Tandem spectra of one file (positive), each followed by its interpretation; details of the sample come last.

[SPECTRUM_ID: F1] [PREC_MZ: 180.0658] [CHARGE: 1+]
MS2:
105.0335 / 1.00 = C7H5O+ loss of C2H5NO2
106.0368 / 0.03
95.0493 / 0.02
END
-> Composition C9H10NO3+; not identified further. Class: Benzene and substituted derivatives. Retention time: 335 s. Collision energy 30.

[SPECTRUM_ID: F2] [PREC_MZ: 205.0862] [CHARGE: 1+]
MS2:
121.0284 / 1.00 = C7H5O2+ loss of C5H8O
177.0906 / 0.42 = C11H13O2+ loss of CO
159.0803 / 0.39 = C11H11O+ loss of CH2O2
123.0440 / 0.27 = C7H7O2+ loss of C5H6O
147.0440 / 0.18 = C9H7O2+ loss of C3H6O
149.0237 / 0.17 = C8H5O3+ loss of C4H8
205.0862 / 0.16 = C12H13O3+ (precursor)
175.0753 / 0.14 = C11H11O2+ loss of CH2O
107.0491 / 0.12 = C7H7O+ loss of C5H6O2
59.0497 / 0.10 = C3H7O+
187.0766 / 0.09
131.0857 / 0.09 = C10H11+ loss of C2H2O3
69.0704 / 0.08 = C5H9+
95.0491 / 0.08 = C6H7O+
145.0654 / 0.07 = C10H9O+ loss of C2H4O2
87.0443 / 0.06 = C4H7O2+
176.9722 / 0.06
57.0705 / 0.05 = C4H9+
144.0560 / 0.05
END
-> Composition C12H13O3+; not identified further. Retention time: 347 s. Collision energy 30.

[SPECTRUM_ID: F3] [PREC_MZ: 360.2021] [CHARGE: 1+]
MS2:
360.2017 / 1.00 = C17H30NO7+ (precursor)
139.0752 / 0.36 = C8H11O2+
265.1067 / 0.15 = C14H17O5+ loss of C3H13NO2
97.0647 / 0.13 = C6H9O+
239.0917 / 0.12
85.0285 / 0.11 = C4H5O2+
157.0859 / 0.11 = C8H13O3+
60.0814 / 0.09 = C3H10N+
70.0657 / 0.05 = C4H8N+
283.1180 / 0.05 = C14H19O6+ loss of C3H11NO
144.1020 / 0.04 = C7H14NO2+
121.0646 / 0.04 = C8H9O+
163.0750 / 0.04 = C10H11O2+
93.0701 / 0.04 = C7H9+
86.0966 / 0.04 = C5H12N+
135.0803 / 0.04 = C9H11O+
199.0961 / 0.03 = C10H15O4+
87.0441 / 0.03 = C4H7O2+
120.0808 / 0.03 = C8H10N+
227.0922 / 0.03 = C11H15O5+
95.0493 / 0.03 = C6H7O+
213.1228 / 0.02
72.0811 / 0.02 = C4H10N+
217.1317 / 0.02
111.0806 / 0.02 = C7H11O+
80.8730 / 0.02
243.1338 / 0.02
109.0648 / 0.02 = C7H9O+
END
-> Likely formula C17H29NO7 ([M+H]+, ion C17H30NO7+). Class: Fatty Acyls. Retention time: 342 s. Collision energy 30.

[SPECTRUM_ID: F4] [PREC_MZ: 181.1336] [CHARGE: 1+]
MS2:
136.1120 / 1.00 = C9H14N+ loss of CH3NO
86.0964 / 0.27 = C5H12N+ loss of C5H5NO
181.1337 / 0.26 = C10H17N2O+ (precursor)
153.1383 / 0.24 = C9H17N2+ loss of CO
80.0497 / 0.18 = C5H6N+
157.9927 / 0.14
106.0369 / 0.10
135.0439 / 0.10
108.0441 / 0.10 = C6H6NO+ loss of C4H11N
84.0809 / 0.08 = C5H10N+ loss of C5H7NO
164.1075 / 0.06 = C10H14NO+ loss of NH3
139.9823 / 0.05
137.1156 / 0.05
105.0333 / 0.05
116.9661 / 0.05
107.0488 / 0.05 = C7H7O+ loss of C3H10N2
107.0851 / 0.04 = C8H11+ loss of C2H6N2O
83.9797 / 0.03
END
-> Composition C10H17N2O+; not identified further. Retention time: 327 s. Collision energy 30.

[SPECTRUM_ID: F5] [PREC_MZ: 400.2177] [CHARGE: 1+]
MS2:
400.2179 / 1.00 = C16H34NO10+ (precursor)
103.0390 / 0.69 = C4H7O3+
87.0441 / 0.40 = C4H7O2+
355.1601 / 0.29 = C14H27O10+ loss of C2H7N
147.0650 / 0.12 = C6H11O4+
89.0599 / 0.10 = C4H9O2+
70.0659 / 0.09
191.0915 / 0.08 = C8H15O5+
133.0858 / 0.07
86.0968 / 0.07
309.1545 / 0.07 = C13H25O8+ loss of C3H9NO2
374.9624 / 0.06
116.0707 / 0.06
END
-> Tentative composition C16H34NO10+. Class: Carboxylic acids and derivatives. Retention time: 337 s. Collision energy 30.

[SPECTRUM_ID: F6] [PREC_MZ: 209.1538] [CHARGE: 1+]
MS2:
167.1430 / 1.00 = C11H19O+ loss of C2H2O
83.0857 / 0.60 = C6H11+
83.0494 / 0.56 = C5H7O+
55.0548 / 0.48 = C4H7+
151.1118 / 0.42 = C10H15O+ loss of C3H6O
209.1531 / 0.38 = C13H21O2+ (precursor)
121.1009 / 0.37 = C9H13+ loss of C4H8O2
107.0855 / 0.28 = C8H11+
109.1012 / 0.27 = C8H13+
125.0959 / 0.18 = C8H13O+ loss of C5H8O
89.0598 / 0.17
124.0758 / 0.17
59.0498 / 0.15 = C3H7O+
95.0856 / 0.14 = C7H11+
123.1166 / 0.14 = C9H15+ loss of C4H6O2
111.0805 / 0.13 = C7H11O+ loss of C6H10O
185.9883 / 0.12
163.1487 / 0.12 = C12H19+ loss of CH2O2
81.0701 / 0.11 = C6H9+
109.0650 / 0.10 = C7H9O+
93.0695 / 0.10 = C7H9+
157.9922 / 0.10
95.0491 / 0.09 = C6H7O+
97.0652 / 0.08 = C6H9O+
167.9765 / 0.08
149.0961 / 0.08 = C10H13O+ loss of C3H8O
97.1013 / 0.08 = C7H13+
69.0340 / 0.08 = C4H5O+
END
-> Composition C13H21O2+; not identified further. Retention time: 345 s. Collision energy 30.

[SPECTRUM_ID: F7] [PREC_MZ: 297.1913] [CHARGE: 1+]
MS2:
89.0598 / 1.00 = C4H9O2+
133.0859 / 0.58
73.0289 / 0.40 = C3H5O2+
59.0497 / 0.13 = C3H7O+
87.0442 / 0.13 = C4H7O2+
103.0390 / 0.12 = C4H7O3+
239.1495 / 0.12 = C10H23O6+ loss of C3H6O
281.1223 / 0.09
120.0810 / 0.08
177.1125 / 0.07 = C8H17O4+
103.0753 / 0.05 = C5H11O2+
107.0701 / 0.05 = C4H11O3+
263.1134 / 0.04
117.0546 / 0.04 = C5H9O3+
297.1909 / 0.04 = C13H29O7+ (precursor)
151.0961 / 0.03
163.0970 / 0.03
195.1234 / 0.03
130.0863 / 0.03
253.1274 / 0.03
221.1396 / 0.02
END
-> Likely formula C13H28O7 ([M+H]+, ion C13H29O7+). Class: Organooxygen compounds. Retention time: 337 s. Collision energy 30.
Candidates for C13H28O7 [M+H]+, with the chance of each: 19% hexaethylene glycol monomethyl ether, COCCOCCOCCOCCOCCOCCO; 11% CC(CO)OCCOCCOCCOCCOCCO (in silico); 10% OCCCOCCOCCOCCOCCOCCO; 9% CC(O)COCCOCCOCCOCCOCCO; 51% not listed

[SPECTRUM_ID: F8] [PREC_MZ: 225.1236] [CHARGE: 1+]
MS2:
136.1122 / 1.00 = C9H14N+ loss of C2H3NO3
225.1253 / 0.43 = C11H17N2O3+ (precursor)
181.1337 / 0.29 = C10H17N2O+ loss of CO2
86.0966 / 0.24 = C5H12N+
153.1392 / 0.24 = C9H17N2+ loss of C2O3
152.0348 / 0.16 = C7H6NO3+ loss of C4H11N
80.0499 / 0.15 = C5H6N+
134.0965 / 0.10 = C9H12N+ loss of C2H5NO3
84.0812 / 0.10 = C5H10N+
69.0706 / 0.09 = C5H9+
189.1021 / 0.08 = C11H13N2O+ loss of 2 H2O
166.0582 / 0.08
122.0236 / 0.08 = C6H4NO2+
165.0549 / 0.06 = C9H9O3+ loss of C2H8N2
84.0445 / 0.05 = C4H6NO+
140.0340 / 0.04 = C6H6NO3+ loss of C5H11N
94.0733 / 0.04
79.0546 / 0.04
131.8999 / 0.04
150.8461 / 0.04
END
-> Likely formula C11H16N2O3 ([M+H]+, ion C11H17N2O3+). Retention time: 336 s. Collision energy 30.
Candidates for C11H16N2O3 [M+H]+, with the chance of each: 12% NCCCCCn1c(C=O)ccc1C(=O)O (in silico); 88% not listed

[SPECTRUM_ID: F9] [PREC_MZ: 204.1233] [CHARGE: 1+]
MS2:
90.0549 / 1.00 = C3H8NO2+
186.1125 / 0.87 = C9H16NO3+ loss of H2O
72.0448 / 0.32 = C3H6NO+
144.1021 / 0.13 = C7H14NO2+ loss of C2H4O2
69.0704 / 0.13 = C5H9+
60.0448 / 0.12 = C2H6NO+
116.0344 / 0.10 = C4H6NO3+ loss of C5H12O
144.1384 / 0.08
116.1070 / 0.08 = C6H14NO+ loss of C3H4O3
204.1218 / 0.07 = C9H18NO4+ (precursor)
159.0808 / 0.06
129.1020 / 0.06
138.0540 / 0.06 = C7H8NO2+ loss of C2H10O2
98.0235 / 0.05 = C4H4NO2+
187.0242 / 0.04
END
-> Composition C9H18NO4+; not identified further. Class: Carboxylic acids and derivatives. Retention time: 339 s. Collision energy 30.

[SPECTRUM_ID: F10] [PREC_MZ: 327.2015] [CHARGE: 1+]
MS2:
89.0597 / 1.00 = C4H9O2+
133.0858 / 0.55
327.2015 / 0.20 = C14H31O8+ (precursor)
177.1121 / 0.14 = C8H17O4+
98.9841 / 0.04
87.0441 / 0.03
239.1492 / 0.03
283.1750 / 0.03
107.0703 / 0.03
130.0862 / 0.02
221.1384 / 0.02
END
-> Composition C14H31O8+; not identified further. Class: Organooxygen compounds. Retention time: 326 s. Collision energy 30.

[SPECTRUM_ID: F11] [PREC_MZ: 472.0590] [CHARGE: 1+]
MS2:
126.0120 / 1.00 = C4H4N3S+
472.0590 / 0.72 = C16H18N5O8S2+ (precursor)
428.0694 / 0.70 = C15H18N5O6S2+ loss of CO2
384.0794 / 0.68 = C14H18N5O4S2+ loss of C2O4
183.0587 / 0.60 = C8H11N2OS+
82.0654 / 0.46 = C5H8N+
140.0528 / 0.43 = C7H10NS+
144.0226 / 0.36 = C4H6N3OS+
106.0651 / 0.35 = C7H8N+
94.0651 / 0.33 = C6H8N+
99.0263 / 0.25 = C5H7S+
303.0197 / 0.22
126.0549 / 0.20 = C6H8NO2+
245.0336 / 0.18
149.0710 / 0.18 = C8H9N2O+
93.0573 / 0.15 = C6H7N+•
193.0607 / 0.14 = C9H9N2O3+
195.0336 / 0.13 = C7H7N4OS+
350.0920 / 0.11 = C14H16N5O4S+
71.0245 / 0.09 = C2H3N2O+
114.0372 / 0.09 = C5H8NS+
410.0594 / 0.09 = C15H16N5O5S2+ loss of CH2O3
337.0422 / 0.09
80.0498 / 0.08 = C5H6N+
211.9946 / 0.08
116.0276 / 0.08 = C3H6N3S+
123.0915 / 0.08 = C7H11N2+
79.0545 / 0.07 = C6H7+
END
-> Likely formula C16H17N5O8S2 ([M+H]+, ion C16H18N5O8S2+). Retention time: 346 s. Collision energy 30.
Candidates for C16H17N5O8S2 [M+H]+, with the chance of each: 11% CC=C1CSC(C(NC(=O)C(=NOCC(=O)O)c2csc(N)n2)C(=O)O)N=C1C(=O)O; 3% CC1OC(=O)C2=C1CSC(C(NC(=O)C(=NOCC(=O)O)c1csc(N)n1)C(=O)O)N2; 86% not listed

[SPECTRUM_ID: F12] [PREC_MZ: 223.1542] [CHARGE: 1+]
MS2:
89.0597 / 1.00 = C4H9O2+
59.0497 / 0.96 = C3H7O+
165.0545 / 0.21
149.0235 / 0.21
93.0700 / 0.21 = C7H9+
73.0289 / 0.14 = C3H5O2+
107.0703 / 0.10 = C4H11O3+
147.1016 / 0.10 = C7H15O3+ loss of C3H8O2
200.9723 / 0.09
79.0546 / 0.08 = C6H7+
121.0647 / 0.08 = C8H9O+
155.9747 / 0.08
177.0545 / 0.08
103.0753 / 0.07 = C5H11O2+
138.0913 / 0.06
57.0341 / 0.05 = C3H5O+
58.0658 / 0.05
60.0815 / 0.05
177.9564 / 0.05
130.0867 / 0.05
87.0443 / 0.04 = C4H7O2+
177.0722 / 0.04
112.0760 / 0.04
117.0546 / 0.03
86.0971 / 0.03
213.7717 / 0.03
65.9441 / 0.03
END
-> Likely formula C10H22O5 ([M+H]+, ion C10H23O5+). Class: Organooxygen compounds. Retention time: 327 s. Collision energy 30.
Candidates for C10H22O5 [M+H]+, with the chance of each: 13% CC(O)COC(C)COCCOCCO (in silico); 4% 2-[2-[2-(2-hydroxyethoxy)ethoxy]propoxy]propan-1-ol, CC(CO)OCC(C)OCCOCCO; 4% Tetraglyme, COCCOCCOCCOCCOC; 79% not listed

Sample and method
Instrument: Thermo Scientific Q Exactive Plus
Accession: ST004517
